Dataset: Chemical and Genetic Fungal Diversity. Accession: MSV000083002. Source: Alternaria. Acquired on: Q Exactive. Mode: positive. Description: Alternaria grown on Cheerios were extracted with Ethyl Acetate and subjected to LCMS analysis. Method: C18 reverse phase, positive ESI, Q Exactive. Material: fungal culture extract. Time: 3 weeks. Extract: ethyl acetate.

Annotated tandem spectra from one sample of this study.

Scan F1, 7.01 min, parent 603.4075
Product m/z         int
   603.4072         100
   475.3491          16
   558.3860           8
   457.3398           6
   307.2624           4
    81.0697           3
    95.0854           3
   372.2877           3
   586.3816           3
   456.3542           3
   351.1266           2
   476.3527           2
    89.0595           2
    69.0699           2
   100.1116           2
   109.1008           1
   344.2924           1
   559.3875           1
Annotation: C31H56N4NaO6+; most likely C31H56N4O6 as [M+Na]+. No structure assigned. Estimated probability 0.96.
Fragment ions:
69.0699: C5H9+
81.0697: C6H9+
95.0854: C7H11+
100.1116: C6H14N+
109.1008: C8H13+
307.2624: C20H35O2+
344.2924: C21H39NNaO+
351.1266: C13H20N4NaO6+
456.3542: C26H47N3NaO2+
558.3860: C30H53N3NaO5+
586.3816: C31H53N3NaO6+
603.4072: C31H56N4NaO6+ (precursor)

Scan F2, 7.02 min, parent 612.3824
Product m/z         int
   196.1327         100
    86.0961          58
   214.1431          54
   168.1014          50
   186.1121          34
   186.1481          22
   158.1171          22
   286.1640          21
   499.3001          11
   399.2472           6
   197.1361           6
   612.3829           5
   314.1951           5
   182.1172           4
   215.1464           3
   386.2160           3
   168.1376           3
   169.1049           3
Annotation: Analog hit: Enniatin B | CC(C)C1OC(=O)C(C(C)C)N(C)C(=O)C(C(C)C)OC(=O)C(C(C)C)N(C)C(=O)C(C(C)C)OC(=O)C(C(C)C)N(C)C1=O | [M+H]+ | delta -28.0313 | -C2H4. Ion C31H54N3O9+, neutral C31H53N3O9. The link is tentative.
Fragment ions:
86.0961: C5H12N+
158.1171: C8H16NO2+
168.1014: C9H14NO2+
168.1376: C10H18NO+
186.1121: C9H16NO3+
186.1481: C10H20NO2+
196.1327: C11H18NO2+
214.1431: C11H20NO3+
286.1640: C14H24NO5+
314.1951: C16H28NO5+
386.2160: C19H32NO7+
399.2472: C20H35N2O6+
499.3001: C25H43N2O8+
612.3829: C31H54N3O9+ (precursor)

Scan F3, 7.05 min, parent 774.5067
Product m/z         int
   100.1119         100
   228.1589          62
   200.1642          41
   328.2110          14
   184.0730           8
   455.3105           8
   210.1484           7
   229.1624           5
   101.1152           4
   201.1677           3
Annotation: No confident match or formula.

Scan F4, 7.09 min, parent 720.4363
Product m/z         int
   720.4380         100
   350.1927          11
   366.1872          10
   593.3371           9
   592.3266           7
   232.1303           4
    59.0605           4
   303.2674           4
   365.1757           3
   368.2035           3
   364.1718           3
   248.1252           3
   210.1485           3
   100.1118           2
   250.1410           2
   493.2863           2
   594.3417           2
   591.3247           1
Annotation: C36H63N3NaO10+; most likely C36H63N3O10 as [M+Na]+. No structure assigned. Likely class: Peptidomimetics. Estimated probability 0.97.
Fragment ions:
59.0605: C2H7N2+
100.1118: C6H14N+
210.1485: C12H20NO2+
232.1303: C12H19NNaO2+
248.1252: C12H19NNaO3+
250.1410: C12H21NNaO3+
303.2674: C21H35O+
493.2863: C24H42N2NaO7+
591.3247: C29H48N2NaO9+
593.3371: C29H50N2NaO9+
720.4380: C36H63N3NaO10+ (precursor)

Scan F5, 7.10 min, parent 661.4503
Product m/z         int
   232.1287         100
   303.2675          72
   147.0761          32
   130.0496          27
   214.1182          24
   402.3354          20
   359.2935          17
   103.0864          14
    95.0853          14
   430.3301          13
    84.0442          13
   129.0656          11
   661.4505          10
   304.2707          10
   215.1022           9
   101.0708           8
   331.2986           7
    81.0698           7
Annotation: C36H61N4O7+; most likely C36H60N4O7 as [M+H]+. No structure assigned. Likely class: Peptidomimetics. Estimated probability 0.93.
Candidates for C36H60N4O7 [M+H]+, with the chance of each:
CCCCCCC(C)CCC=C(C)C=CC(=O)C(C)CCC1OC(=O)C(CCC(N)=O)NC(=O)C(C)CNC(=O)C(C)NC(=O)C1C (in silico) (0.13)
C=C1NC(=O)C(C)C(CCC(C)C(=O)C=CC(C)CCC(C)CCCCCCC)OC(=O)C(CCC(N)=O)NC(=O)C(C)CNC1=O (in silico) (0.03)
none of these (0.84)
Fragment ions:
81.0698: C6H9+
84.0442: C4H6NO+
95.0853: C7H11+
101.0708: C4H9N2O+
103.0864: C4H11N2O+
129.0656: C5H9N2O2+
130.0496: C5H8NO3+
147.0761: C5H11N2O3+
214.1182: C9H16N3O3+
215.1022: C9H15N2O4+
232.1287: C9H18N3O4+
303.2675: C21H35O+
331.2986: C23H39O+
359.2935: C24H39O2+
402.3354: C26H44NO2+
430.3301: C27H44NO3+
661.4505: C36H61N4O7+ (precursor)

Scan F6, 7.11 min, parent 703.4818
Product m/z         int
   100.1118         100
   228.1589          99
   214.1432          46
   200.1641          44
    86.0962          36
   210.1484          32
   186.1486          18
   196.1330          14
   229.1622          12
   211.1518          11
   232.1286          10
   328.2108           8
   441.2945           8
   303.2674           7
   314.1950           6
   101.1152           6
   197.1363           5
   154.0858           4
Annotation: Formula only (level 4): ion C35H67N4O10+; adduct uncertain.
Fragment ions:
86.0962: C5H12N+
100.1118: C6H14N+
154.0858: C8H12NO2+
186.1486: C10H20NO2+
196.1330: C11H18NO2+
200.1641: C11H22NO2+
210.1484: C12H20NO2+
214.1432: C11H20NO3+
228.1589: C12H22NO3+
232.1286: C9H18N3O4+
303.2674: C21H35O+
314.1950: C16H28NO5+
328.2108: C17H30NO5+
441.2945: C23H41N2O6+

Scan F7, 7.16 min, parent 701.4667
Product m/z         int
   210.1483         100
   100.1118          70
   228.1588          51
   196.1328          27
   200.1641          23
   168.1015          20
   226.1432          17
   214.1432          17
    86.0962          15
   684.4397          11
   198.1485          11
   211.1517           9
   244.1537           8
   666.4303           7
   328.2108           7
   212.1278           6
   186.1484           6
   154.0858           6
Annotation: C35H65N4O10+; most likely C35H61N3O10 as [M+NH4]+. No structure assigned. Likely class: Peptidomimetics. Estimated probability 0.98.
Fragment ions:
86.0962: C5H12N+
100.1118: C6H14N+
154.0858: C8H12NO2+
168.1015: C9H14NO2+
186.1484: C10H20NO2+
196.1328: C11H18NO2+
198.1485: C11H20NO2+
200.1641: C11H22NO2+
210.1483: C12H20NO2+
212.1278: C11H18NO3+
214.1432: C11H20NO3+
226.1432: C12H20NO3+
228.1588: C12H22NO3+
244.1537: C12H22NO4+
328.2108: C17H30NO5+
666.4303: C35H60N3O9+
684.4397: C35H62N3O10+

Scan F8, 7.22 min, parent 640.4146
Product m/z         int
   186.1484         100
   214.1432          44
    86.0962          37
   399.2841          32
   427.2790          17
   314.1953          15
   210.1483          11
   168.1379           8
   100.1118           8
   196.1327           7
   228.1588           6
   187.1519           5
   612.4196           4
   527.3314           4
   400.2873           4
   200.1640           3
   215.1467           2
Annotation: Ion formula C33H58N3O9+; adduct and structure open. Likely class: Peptidomimetics. Estimated probability 1.00.
Fragment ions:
86.0962: C5H12N+
100.1118: C6H14N+
168.1379: C10H18NO+
186.1484: C10H20NO2+
196.1327: C11H18NO2+
210.1483: C12H20NO2+
214.1432: C11H20NO3+
228.1588: C12H22NO3+
314.1953: C16H28NO5+
399.2841: C21H39N2O5+
427.2790: C22H39N2O6+
527.3314: C27H47N2O8+
612.4196: C32H58N3O8+

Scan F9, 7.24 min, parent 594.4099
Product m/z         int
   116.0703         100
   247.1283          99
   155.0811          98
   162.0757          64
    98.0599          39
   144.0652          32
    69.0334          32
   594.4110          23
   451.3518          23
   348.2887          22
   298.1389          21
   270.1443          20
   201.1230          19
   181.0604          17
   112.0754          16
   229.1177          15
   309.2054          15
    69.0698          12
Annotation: C32H56N3O7+; most likely C32H55N3O7 as [M+H]+. No structure assigned. Estimated probability 0.90.
Fragment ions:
69.0334: C4H5O+
69.0698: C5H9+
98.0599: C5H8NO+
112.0754: C6H10NO+
116.0703: C5H10NO2+
144.0652: C6H10NO3+
155.0811: C7H11N2O2+
162.0757: C6H12NO4+
181.0604: C8H9N2O3+
201.1230: C9H17N2O3+
229.1177: C10H17N2O4+
247.1283: C10H19N2O5+
270.1443: C12H20N3O4+
298.1389: C13H20N3O5+
309.2054: C18H29O4+
348.2887: C22H38NO2+
451.3518: C26H47N2O4+
594.4110: C32H56N3O7+ (precursor)

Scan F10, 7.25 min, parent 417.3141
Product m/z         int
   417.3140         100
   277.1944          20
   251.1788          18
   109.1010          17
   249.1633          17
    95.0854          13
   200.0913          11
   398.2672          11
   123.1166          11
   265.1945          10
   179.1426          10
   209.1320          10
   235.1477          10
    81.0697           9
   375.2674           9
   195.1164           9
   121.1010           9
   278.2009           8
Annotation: Ion formula C30H41O+; adduct and structure open. This ion alone may not settle the call. Estimated probability 0.93.
Fragment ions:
81.0697: C6H9+
95.0854: C7H11+
109.1010: C8H13+
121.1010: C9H13+
123.1166: C9H15+
179.1426: C12H19O+
195.1164: C15H15+
209.1320: C16H17+
235.1477: C18H19+
249.1633: C19H21+
251.1788: C19H23+
265.1945: C20H25+
277.1944: C21H25+
375.2674: C27H35O+
417.3140: C30H41O+ (precursor)

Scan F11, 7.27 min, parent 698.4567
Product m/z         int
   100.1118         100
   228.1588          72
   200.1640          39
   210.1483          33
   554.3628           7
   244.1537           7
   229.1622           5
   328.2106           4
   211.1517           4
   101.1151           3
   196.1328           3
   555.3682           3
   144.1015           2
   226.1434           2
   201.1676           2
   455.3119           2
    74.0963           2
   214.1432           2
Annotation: C36H64N3O10+; most likely C36H63N3O10 as [M+H]+. No structure assigned. Likely class: Peptidomimetics. Estimated probability 0.99.
Fragment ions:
100.1118: C6H14N+
200.1640: C11H22NO2+
210.1483: C12H20NO2+
228.1588: C12H22NO3+
244.1537: C12H22NO4+
328.2106: C17H30NO5+
554.3628: C25H52N3O10+

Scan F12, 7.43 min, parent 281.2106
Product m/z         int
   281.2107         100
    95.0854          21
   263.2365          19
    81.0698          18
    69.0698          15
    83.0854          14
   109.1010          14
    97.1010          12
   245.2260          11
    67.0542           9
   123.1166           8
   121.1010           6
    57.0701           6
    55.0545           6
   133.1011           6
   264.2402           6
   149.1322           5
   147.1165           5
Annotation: Ion formula C17H29O3+; adduct and structure open. Estimated probability 1.00.
Fragment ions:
55.0545: C4H7+
57.0701: C4H9+
67.0542: C5H7+
69.0698: C5H9+
81.0698: C6H9+
83.0854: C6H11+
95.0854: C7H11+
97.1010: C7H13+
109.1010: C8H13+
121.1010: C9H13+
123.1166: C9H15+
133.1011: C10H13+
147.1165: C11H15+
149.1322: C11H17+
281.2107: C17H29O3+ (precursor)

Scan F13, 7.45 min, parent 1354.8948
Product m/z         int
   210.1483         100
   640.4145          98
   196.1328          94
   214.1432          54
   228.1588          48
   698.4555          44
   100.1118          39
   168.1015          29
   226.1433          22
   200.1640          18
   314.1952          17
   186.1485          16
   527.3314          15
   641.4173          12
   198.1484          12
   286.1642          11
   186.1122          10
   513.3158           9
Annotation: Unknown.

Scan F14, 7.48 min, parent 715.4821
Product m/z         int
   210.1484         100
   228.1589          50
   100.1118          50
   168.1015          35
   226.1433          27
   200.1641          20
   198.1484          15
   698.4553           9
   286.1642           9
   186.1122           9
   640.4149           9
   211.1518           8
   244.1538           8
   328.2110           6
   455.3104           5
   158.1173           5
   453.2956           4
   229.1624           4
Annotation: C36H67N4O10+; most likely C36H63N3O10 as [M+NH4]+. No structure assigned. Estimated probability 0.90.
Fragment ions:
100.1118: C6H14N+
158.1173: C8H16NO2+
168.1015: C9H14NO2+
186.1122: C9H16NO3+
198.1484: C11H20NO2+
200.1641: C11H22NO2+
210.1484: C12H20NO2+
226.1433: C12H20NO3+
228.1589: C12H22NO3+
244.1538: C12H22NO4+
286.1642: C14H24NO5+
328.2110: C17H30NO5+
453.2956: C24H41N2O6+
455.3104: C24H43N2O6+
640.4149: C33H58N3O9+
698.4553: C36H64N3O10+

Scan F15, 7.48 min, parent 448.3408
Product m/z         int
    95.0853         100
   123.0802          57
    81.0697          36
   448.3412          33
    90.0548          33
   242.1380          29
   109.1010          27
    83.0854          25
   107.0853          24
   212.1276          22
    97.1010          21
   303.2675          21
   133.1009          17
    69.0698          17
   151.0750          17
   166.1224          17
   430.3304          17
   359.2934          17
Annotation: Ion formula C27H46NO4+; adduct and structure open. Estimated probability 0.99.
Fragment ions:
69.0698: C5H9+
81.0697: C6H9+
83.0854: C6H11+
90.0548: C3H8NO2+
95.0853: C7H11+
97.1010: C7H13+
107.0853: C8H11+
109.1010: C8H13+
123.0802: C8H11O+
133.1009: C10H13+
151.0750: C9H11O2+
166.1224: C10H16NO+
212.1276: C11H18NO3+
242.1380: C12H20NO4+
303.2675: C21H35O+
359.2934: C24H39O2+
430.3304: C27H44NO3+
448.3412: C27H46NO4+ (precursor)

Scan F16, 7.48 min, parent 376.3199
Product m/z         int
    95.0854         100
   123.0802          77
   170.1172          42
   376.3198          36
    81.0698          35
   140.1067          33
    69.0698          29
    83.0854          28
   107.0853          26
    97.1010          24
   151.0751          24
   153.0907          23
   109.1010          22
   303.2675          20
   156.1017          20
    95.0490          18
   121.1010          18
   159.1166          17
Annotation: Ion formula C24H42NO2+; adduct and structure open. Estimated probability 0.97.
Fragment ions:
69.0698: C5H9+
81.0698: C6H9+
83.0854: C6H11+
95.0490: C6H7O+
95.0854: C7H11+
97.1010: C7H13+
107.0853: C8H11+
109.1010: C8H13+
121.1010: C9H13+
123.0802: C8H11O+
140.1067: C8H14NO+
151.0751: C9H11O2+
153.0907: C9H13O2+
156.1017: C8H14NO2+
159.1166: C12H15+
170.1172: C9H16NO2+
303.2675: C21H35O+
376.3198: C24H42NO2+ (precursor)

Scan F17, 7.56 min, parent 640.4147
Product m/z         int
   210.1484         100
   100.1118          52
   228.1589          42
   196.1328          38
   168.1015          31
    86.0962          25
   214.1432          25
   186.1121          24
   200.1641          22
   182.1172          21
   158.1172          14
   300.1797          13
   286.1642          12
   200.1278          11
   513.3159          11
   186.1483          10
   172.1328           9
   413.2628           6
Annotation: Ion formula C33H58N3O9+; adduct and structure open. Likely class: Peptidomimetics. Estimated probability 1.00.
Fragment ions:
86.0962: C5H12N+
100.1118: C6H14N+
158.1172: C8H16NO2+
168.1015: C9H14NO2+
172.1328: C9H18NO2+
182.1172: C10H16NO2+
186.1121: C9H16NO3+
186.1483: C10H20NO2+
196.1328: C11H18NO2+
200.1278: C10H18NO3+
200.1641: C11H22NO2+
210.1484: C12H20NO2+
214.1432: C11H20NO3+
228.1589: C12H22NO3+
286.1642: C14H24NO5+
300.1797: C15H26NO5+
413.2628: C21H37N2O6+
513.3159: C26H45N2O8+

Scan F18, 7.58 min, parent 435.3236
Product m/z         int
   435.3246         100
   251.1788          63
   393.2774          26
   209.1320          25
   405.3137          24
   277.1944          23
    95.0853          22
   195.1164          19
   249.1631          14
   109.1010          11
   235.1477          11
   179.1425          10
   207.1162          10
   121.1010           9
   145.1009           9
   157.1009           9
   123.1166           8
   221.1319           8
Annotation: Ion formula C30H43O2+; adduct and structure open. Estimated probability 0.98.
Fragment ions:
95.0853: C7H11+
109.1010: C8H13+
121.1010: C9H13+
123.1166: C9H15+
145.1009: C11H13+
157.1009: C12H13+
179.1425: C12H19O+
195.1164: C15H15+
207.1162: C16H15+
209.1320: C16H17+
221.1319: C17H17+
235.1477: C18H19+
249.1631: C19H21+
251.1788: C19H23+
277.1944: C21H25+
393.2774: C27H37O2+
405.3137: C29H41O+
435.3246: C30H43O2+ (precursor)

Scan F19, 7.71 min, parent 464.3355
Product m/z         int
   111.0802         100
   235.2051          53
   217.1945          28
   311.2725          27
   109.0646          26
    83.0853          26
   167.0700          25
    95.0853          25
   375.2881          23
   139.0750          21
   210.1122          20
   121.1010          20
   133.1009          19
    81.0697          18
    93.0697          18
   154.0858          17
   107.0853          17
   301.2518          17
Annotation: Ion formula C27H46NO5+; adduct and structure open. Estimated probability 0.99.
Fragment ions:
81.0697: C6H9+
83.0853: C6H11+
93.0697: C7H9+
95.0853: C7H11+
107.0853: C8H11+
109.0646: C7H9O+
111.0802: C7H11O+
121.1010: C9H13+
133.1009: C10H13+
139.0750: C8H11O2+
154.0858: C8H12NO2+
167.0700: C9H11O3+
210.1122: C11H16NO3+
217.1945: C16H25+
235.2051: C16H27O+
301.2518: C21H33O+
311.2725: C23H35+
375.2881: C24H39O3+

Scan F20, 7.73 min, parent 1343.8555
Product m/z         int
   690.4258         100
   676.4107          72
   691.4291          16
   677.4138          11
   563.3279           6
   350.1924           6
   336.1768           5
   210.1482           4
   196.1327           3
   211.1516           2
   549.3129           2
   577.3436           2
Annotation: Not annotated.

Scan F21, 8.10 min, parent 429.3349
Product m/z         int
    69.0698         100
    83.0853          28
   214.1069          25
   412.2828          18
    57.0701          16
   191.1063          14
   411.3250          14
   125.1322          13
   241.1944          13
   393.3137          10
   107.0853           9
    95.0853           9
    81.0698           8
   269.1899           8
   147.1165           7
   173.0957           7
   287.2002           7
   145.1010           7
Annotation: C28H45O3+; most likely C28H44O3 as [M+H]+. No structure assigned. Estimated probability 0.74.
Candidates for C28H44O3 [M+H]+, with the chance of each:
Ergosterol peroxide, CC(C)C(C)C=CC(C)C1CCC2C1(C)CCC1C23C=CC2(CC(O)CCC12C)OO3 (0.16)
3beta,5alpha-dihydroxyergosta-7,22-dien-6-one, CC(C)C(C)C=CC(C)C1CCC2C3=CC(=O)C4(O)CC(O)CCC4(C)C3CCC21C (0.06)
none of these (0.78)
Fragment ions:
57.0701: C4H9+
69.0698: C5H9+
81.0698: C6H9+
83.0853: C6H11+
95.0853: C7H11+
107.0853: C8H11+
125.1322: C9H17+
145.1010: C11H13+
147.1165: C11H15+
173.0957: C12H13O+
191.1063: C12H15O2+
241.1944: C18H25+
269.1899: C19H25O+
287.2002: C19H27O2+
393.3137: C28H41O+
411.3250: C28H43O2+

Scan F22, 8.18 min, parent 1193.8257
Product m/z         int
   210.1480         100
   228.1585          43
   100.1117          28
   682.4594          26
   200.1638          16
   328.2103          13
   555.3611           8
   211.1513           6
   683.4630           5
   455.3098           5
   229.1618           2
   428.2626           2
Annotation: Unknown.

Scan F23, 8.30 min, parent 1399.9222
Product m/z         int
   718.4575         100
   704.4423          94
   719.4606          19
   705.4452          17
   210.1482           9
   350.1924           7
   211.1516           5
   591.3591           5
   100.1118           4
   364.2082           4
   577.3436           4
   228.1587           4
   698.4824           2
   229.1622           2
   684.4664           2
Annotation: No confident match or formula.

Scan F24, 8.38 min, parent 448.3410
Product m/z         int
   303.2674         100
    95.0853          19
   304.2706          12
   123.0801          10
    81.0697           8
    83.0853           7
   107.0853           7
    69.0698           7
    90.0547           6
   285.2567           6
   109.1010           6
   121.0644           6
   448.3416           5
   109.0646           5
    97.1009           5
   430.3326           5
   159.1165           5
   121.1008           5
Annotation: Ion formula C27H46NO4+; adduct and structure open. Estimated probability 0.99.
Fragment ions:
69.0698: C5H9+
81.0697: C6H9+
83.0853: C6H11+
90.0547: C3H8NO2+
95.0853: C7H11+
97.1009: C7H13+
107.0853: C8H11+
109.0646: C7H9O+
109.1010: C8H13+
121.0644: C8H9O+
121.1008: C9H13+
123.0801: C8H11O+
159.1165: C12H15+
285.2567: C21H33+
303.2674: C21H35O+
430.3326: C27H44NO3+
448.3416: C27H46NO4+ (precursor)

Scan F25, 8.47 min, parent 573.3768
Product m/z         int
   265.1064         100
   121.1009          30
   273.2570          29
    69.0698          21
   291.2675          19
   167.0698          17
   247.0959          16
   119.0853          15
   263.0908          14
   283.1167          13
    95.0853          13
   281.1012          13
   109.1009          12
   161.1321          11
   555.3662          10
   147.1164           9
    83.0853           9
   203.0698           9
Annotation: Ion formula C34H53O7+; adduct and structure open. Estimated probability 0.91.
Fragment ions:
69.0698: C5H9+
83.0853: C6H11+
95.0853: C7H11+
109.1009: C8H13+
119.0853: C9H11+
121.1009: C9H13+
147.1164: C11H15+
161.1321: C12H17+
167.0698: C9H11O3+
203.0698: C12H11O3+
247.0959: C14H15O4+
263.0908: C14H15O5+
265.1064: C14H17O5+
273.2570: C20H33+
281.1012: C14H17O6+
283.1167: C14H19O6+
291.2675: C20H35O+
555.3662: C34H51O6+

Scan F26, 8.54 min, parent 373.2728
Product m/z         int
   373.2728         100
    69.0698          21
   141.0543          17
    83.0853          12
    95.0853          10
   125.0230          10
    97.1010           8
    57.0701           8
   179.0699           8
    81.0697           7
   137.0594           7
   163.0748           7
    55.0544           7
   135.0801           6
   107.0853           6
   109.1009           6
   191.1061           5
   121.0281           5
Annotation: Ion formula C24H37O3+; adduct and structure open. Estimated probability 0.98.
Fragment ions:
55.0544: C4H7+
57.0701: C4H9+
69.0698: C5H9+
81.0697: C6H9+
83.0853: C6H11+
95.0853: C7H11+
97.1010: C7H13+
107.0853: C8H11+
109.1009: C8H13+
121.0281: C7H5O2+
125.0230: C6H5O3+
135.0801: C9H11O+
137.0594: C8H9O2+
141.0543: C7H9O3+
163.0748: C10H11O2+
179.0699: C10H11O3+
191.1061: C12H15O2+
373.2728: C24H37O3+ (precursor)

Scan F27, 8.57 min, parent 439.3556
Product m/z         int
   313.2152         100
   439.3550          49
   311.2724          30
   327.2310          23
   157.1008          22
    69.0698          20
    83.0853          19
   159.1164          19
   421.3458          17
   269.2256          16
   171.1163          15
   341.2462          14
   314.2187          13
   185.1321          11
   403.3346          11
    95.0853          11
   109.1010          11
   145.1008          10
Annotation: Ion formula C30H47O2+; adduct and structure open. Estimated probability 0.97.
Fragment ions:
69.0698: C5H9+
83.0853: C6H11+
95.0853: C7H11+
109.1010: C8H13+
145.1008: C11H13+
157.1008: C12H13+
159.1164: C12H15+
171.1163: C13H15+
185.1321: C14H17+
269.2256: C20H29+
311.2724: C23H35+
313.2152: C21H29O2+
327.2310: C22H31O2+
341.2462: C23H33O2+
403.3346: C30H43+
421.3458: C30H45O+
439.3550: C30H47O2+ (precursor)

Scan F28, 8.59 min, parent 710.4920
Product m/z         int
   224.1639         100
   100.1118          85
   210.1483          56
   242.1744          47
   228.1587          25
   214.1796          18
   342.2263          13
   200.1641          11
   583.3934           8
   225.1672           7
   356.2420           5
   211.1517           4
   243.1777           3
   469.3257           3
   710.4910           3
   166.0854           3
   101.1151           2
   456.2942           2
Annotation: C38H68N3O9+; most likely C38H67N3O9 as [M+H]+. No structure assigned. Likely class: Peptidomimetics. Estimated probability 1.00.
Fragment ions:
100.1118: C6H14N+
200.1641: C11H22NO2+
210.1483: C12H20NO2+
214.1796: C12H24NO2+
224.1639: C13H22NO2+
228.1587: C12H22NO3+
242.1744: C13H24NO3+
342.2263: C18H32NO5+
356.2420: C19H34NO5+
583.3934: C31H55N2O8+
710.4910: C38H68N3O9+ (precursor)

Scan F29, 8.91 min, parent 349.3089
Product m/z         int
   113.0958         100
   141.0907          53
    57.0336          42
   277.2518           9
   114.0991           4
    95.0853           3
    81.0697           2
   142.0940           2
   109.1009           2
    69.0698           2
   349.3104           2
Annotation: Ion formula probably C23H41O2+. Estimated probability 0.58.
Fragment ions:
57.0336: C3H5O+
113.0958: C7H13O+
141.0907: C8H13O2+
277.2518: C19H33O+
349.3104: C23H41O2+ (precursor)
